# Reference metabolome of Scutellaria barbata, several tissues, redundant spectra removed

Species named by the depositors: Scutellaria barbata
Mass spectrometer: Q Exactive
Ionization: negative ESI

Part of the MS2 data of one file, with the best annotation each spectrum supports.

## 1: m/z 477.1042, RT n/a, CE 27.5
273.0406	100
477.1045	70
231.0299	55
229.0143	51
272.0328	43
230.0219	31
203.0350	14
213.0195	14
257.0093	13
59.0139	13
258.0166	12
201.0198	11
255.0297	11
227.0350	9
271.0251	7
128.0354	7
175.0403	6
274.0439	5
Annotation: Likely formula C22H22O12 ([M-H]-, ion C22H21O12-).
Peak formulas, by exact mass: 477.1045 C22H21O12- (precursor); 273.0406 C14H9O6-; 272.0328 C14H8O6-•; 231.0299 C12H7O5-; 227.0350 C13H7O4-; 203.0350 C11H7O4-; 175.0403 C10H7O3-; 59.0139 C2H3O2-

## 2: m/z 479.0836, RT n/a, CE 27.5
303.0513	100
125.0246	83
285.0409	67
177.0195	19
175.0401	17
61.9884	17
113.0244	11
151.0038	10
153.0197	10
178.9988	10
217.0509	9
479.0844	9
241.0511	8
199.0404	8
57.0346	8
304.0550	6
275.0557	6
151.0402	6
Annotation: Ion formula C21H19O13-; adduct and structure open. Likely class: Flavonoids.
Peak formulas, by exact mass: 479.0844 C21H19O13- (precursor); 303.0513 C15H11O7-; 285.0409 C15H9O6-; 275.0557 C14H11O6-; 241.0511 C14H9O4-; 217.0509 C12H9O4-; 199.0404 C12H7O3-; 177.0195 C9H5O4-; 175.0401 C10H7O3-; 153.0197 C7H5O4-; 151.0402 C8H7O3-; 125.0246 C6H5O3-; 113.0244 C5H5O3-; 57.0346 C3H5O-

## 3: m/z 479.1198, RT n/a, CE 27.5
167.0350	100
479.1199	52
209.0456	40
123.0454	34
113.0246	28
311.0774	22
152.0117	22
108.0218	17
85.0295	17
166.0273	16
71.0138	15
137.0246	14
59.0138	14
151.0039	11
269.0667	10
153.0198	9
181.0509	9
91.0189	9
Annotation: Ion formula C22H23O12-; adduct and structure open. Likely class: Tannins.
Peak formulas, by exact mass: 479.1199 C22H23O12- (precursor); 311.0774 C14H15O8-; 269.0667 C12H13O7-; 209.0456 C10H9O5-; 181.0509 C9H9O4-; 167.0350 C8H7O4-; 166.0273 C8H6O4-•; 153.0198 C7H5O4-; 152.0117 C7H4O4-•; 137.0246 C7H5O3-; 123.0454 C7H7O2-; 113.0246 C5H5O3-; 108.0218 C6H4O2-•; 85.0295 C4H5O2-; 71.0138 C3H3O2-; 59.0138 C2H3O2-

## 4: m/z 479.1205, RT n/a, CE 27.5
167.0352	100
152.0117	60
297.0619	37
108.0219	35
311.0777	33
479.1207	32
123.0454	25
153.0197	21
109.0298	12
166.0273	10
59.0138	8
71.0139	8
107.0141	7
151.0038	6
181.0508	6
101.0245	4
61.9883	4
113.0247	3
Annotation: Ion formula C22H23O12-; adduct and structure open. Likely class: Tannins.
Peak formulas, by exact mass: 479.1207 C22H23O12- (precursor); 311.0777 C14H15O8-; 297.0619 C13H13O8-; 181.0508 C9H9O4-; 167.0352 C8H7O4-; 153.0197 C7H5O4-; 152.0117 C7H4O4-•; 123.0454 C7H7O2-; 109.0298 C6H5O2-; 108.0219 C6H4O2-•; 101.0245 C4H5O3-; 71.0139 C3H3O2-; 59.0138 C2H3O2-

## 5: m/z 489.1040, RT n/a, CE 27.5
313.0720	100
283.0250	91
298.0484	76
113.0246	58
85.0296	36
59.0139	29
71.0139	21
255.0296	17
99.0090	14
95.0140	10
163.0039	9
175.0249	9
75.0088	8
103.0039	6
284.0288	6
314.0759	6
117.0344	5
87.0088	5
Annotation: Likely formula C23H22O12 ([M-H]-, ion C23H21O12-). Likely class: Flavonoids.
Peak formulas, by exact mass: 313.0720 C17H13O6-; 298.0484 C16H10O6-•; 175.0249 C6H7O6-; 117.0344 C8H5O-; 113.0246 C5H5O3-; 103.0039 C3H3O4-; 99.0090 C4H3O3-; 95.0140 C5H3O2-; 87.0088 C3H3O3-; 85.0296 C4H5O2-; 75.0088 C2H3O3-; 71.0139 C3H3O2-; 59.0139 C2H3O2-

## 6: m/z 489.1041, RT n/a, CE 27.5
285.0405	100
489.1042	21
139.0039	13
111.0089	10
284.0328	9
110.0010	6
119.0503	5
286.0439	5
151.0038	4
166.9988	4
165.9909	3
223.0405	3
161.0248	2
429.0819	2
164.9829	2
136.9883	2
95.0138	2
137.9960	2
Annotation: Likely formula C23H22O12 ([M-H]-, ion C23H21O12-). Likely class: Flavonoids.
Peak formulas, by exact mass: 489.1042 C23H21O12- (precursor); 285.0405 C15H9O6-; 119.0503 C8H7O-; 111.0089 C5H3O3-

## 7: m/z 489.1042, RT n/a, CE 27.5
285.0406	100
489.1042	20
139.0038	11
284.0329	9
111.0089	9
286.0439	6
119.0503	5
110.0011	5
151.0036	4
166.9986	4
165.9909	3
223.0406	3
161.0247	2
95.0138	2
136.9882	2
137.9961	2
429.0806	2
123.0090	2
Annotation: Likely formula C23H22O12 ([M-H]-, ion C23H21O12-). Likely class: Flavonoids.
Peak formulas, by exact mass: 489.1042 C23H21O12- (precursor); 285.0406 C15H9O6-; 119.0503 C8H7O-; 111.0089 C5H3O3-

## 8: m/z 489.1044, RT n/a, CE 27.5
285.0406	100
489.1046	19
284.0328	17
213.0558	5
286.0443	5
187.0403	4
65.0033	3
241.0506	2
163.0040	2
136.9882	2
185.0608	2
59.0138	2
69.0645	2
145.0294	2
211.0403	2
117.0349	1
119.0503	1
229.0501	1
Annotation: Likely formula C23H22O12 ([M-H]-, ion C23H21O12-). Likely class: Flavonoids.
Peak formulas, by exact mass: 489.1046 C23H21O12- (precursor); 285.0406 C15H9O6-; 284.0328 C15H8O6-•; 213.0558 C13H9O3-

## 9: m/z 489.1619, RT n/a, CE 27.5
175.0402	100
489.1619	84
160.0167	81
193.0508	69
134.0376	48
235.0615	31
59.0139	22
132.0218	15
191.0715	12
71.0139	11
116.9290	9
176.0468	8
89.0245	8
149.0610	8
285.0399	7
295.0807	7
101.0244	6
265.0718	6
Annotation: Likely formula C21H30O13 ([M-H]-, ion C21H29O13-). Likely class: Fatty Acyls.
Peak formulas, by exact mass: 489.1619 C21H29O13- (precursor); 265.0718 C13H13O6-; 235.0615 C12H11O5-; 193.0508 C10H9O4-; 191.0715 C11H11O3-; 175.0402 C10H7O3-; 149.0610 C9H9O2-; 134.0376 C8H6O2-•; 101.0244 C4H5O3-; 89.0245 C3H5O3-; 71.0139 C3H3O2-; 59.0139 C2H3O2-
Candidates for C21H30O13 [M-H]-, with the chance of each: COc1cc(C=CC(=O)OCC2OC(OCC(O)C(O)C(O)CO)C(O)C(O)C2O)ccc1O (in silico) (11%); something else (89%)

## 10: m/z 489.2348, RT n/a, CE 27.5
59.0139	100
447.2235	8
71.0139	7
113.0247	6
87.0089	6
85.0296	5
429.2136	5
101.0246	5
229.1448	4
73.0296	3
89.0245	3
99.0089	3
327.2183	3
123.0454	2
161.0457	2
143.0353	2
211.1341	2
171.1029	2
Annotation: Ion formula C23H37O11-; adduct and structure open.
Peak formulas, by exact mass: 447.2235 C21H35O10- loss of C2H2O; 429.2136 C21H33O9- loss of C2H4O2; 229.1448 C12H21O4-; 113.0247 C5H5O3-; 101.0246 C4H5O3-; 87.0089 C3H3O3-; 85.0296 C4H5O2-; 71.0139 C3H3O2-; 59.0139 C2H3O2-

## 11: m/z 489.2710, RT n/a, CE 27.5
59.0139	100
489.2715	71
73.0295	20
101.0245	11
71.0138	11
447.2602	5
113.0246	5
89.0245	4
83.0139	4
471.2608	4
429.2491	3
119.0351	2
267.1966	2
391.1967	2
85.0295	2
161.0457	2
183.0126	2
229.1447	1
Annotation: Likely formula C24H42O10 ([M-H]-, ion C24H41O10-).
Peak formulas, by exact mass: 489.2715 C24H41O10- (precursor); 447.2602 C22H39O9- loss of C2H2O; 113.0246 C5H5O3-; 101.0245 C4H5O3-; 89.0245 C3H5O3-; 73.0295 C3H5O2-; 71.0138 C3H3O2-; 59.0139 C2H3O2-

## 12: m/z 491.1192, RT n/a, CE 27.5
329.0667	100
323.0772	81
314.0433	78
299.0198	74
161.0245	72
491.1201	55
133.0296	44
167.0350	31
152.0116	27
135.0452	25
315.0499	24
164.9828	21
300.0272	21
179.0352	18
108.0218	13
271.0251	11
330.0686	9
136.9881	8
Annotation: Likely formula C23H24O12 ([M-H]-, ion C23H23O12-).
Peak formulas, by exact mass: 491.1201 C23H23O12- (precursor); 329.0667 C17H13O7-; 323.0772 C15H15O8-; 314.0433 C16H10O7-•; 300.0272 C15H8O7-•; 179.0352 C9H7O4-; 167.0350 C8H7O4-; 161.0245 C9H5O3-; 152.0116 C7H4O4-•; 135.0452 C8H7O2-; 133.0296 C8H5O2-; 108.0218 C6H4O2-•
